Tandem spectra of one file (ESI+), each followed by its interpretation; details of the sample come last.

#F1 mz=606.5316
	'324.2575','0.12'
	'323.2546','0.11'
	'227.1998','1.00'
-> Not annotated. It comes off at 13.0 min.

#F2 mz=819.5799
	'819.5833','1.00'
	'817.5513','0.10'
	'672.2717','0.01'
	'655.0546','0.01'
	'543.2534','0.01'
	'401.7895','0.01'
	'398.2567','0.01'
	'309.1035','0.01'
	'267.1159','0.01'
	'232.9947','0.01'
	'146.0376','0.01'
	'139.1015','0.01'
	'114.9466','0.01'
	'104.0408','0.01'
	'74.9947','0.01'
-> No annotation. It comes off at 11.6 min.

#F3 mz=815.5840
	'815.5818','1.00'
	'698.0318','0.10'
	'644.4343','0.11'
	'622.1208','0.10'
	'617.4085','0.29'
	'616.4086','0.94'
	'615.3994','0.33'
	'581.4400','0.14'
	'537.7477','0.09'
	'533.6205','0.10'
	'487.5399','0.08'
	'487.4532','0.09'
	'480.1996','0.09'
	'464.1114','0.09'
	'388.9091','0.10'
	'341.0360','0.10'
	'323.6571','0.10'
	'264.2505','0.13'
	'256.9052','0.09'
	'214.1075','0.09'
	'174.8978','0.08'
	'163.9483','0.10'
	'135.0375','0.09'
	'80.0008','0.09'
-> Unknown. It comes off at 12.2 min.

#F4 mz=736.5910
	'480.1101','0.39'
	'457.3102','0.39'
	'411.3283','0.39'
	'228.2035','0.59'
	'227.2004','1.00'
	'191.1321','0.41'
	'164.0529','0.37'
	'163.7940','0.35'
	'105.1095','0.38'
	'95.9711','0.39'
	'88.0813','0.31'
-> Not annotated. It comes off at 12.0 min.

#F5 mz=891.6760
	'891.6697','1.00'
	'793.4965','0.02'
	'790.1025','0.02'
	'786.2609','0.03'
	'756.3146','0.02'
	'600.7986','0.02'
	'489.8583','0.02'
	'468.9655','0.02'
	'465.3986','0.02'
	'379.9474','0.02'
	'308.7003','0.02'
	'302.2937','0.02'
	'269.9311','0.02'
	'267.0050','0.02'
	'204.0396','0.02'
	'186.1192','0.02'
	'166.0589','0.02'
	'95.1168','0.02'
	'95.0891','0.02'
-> No annotation. It comes off at 12.9 min.

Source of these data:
Source given for the study: environmental samples
Mass spectrometer: LTQ Orbitrap Elite
Sample metadata: material: seawater or river water; site: Imperial Beach; extract: PPL solid-phase extraction; method: LC-MS/MS positive mode, LTQ Orbitrap Elite; latitude and longitude as deposited: 32.58 N, 117.14 W; setting: pier ocean water
Study: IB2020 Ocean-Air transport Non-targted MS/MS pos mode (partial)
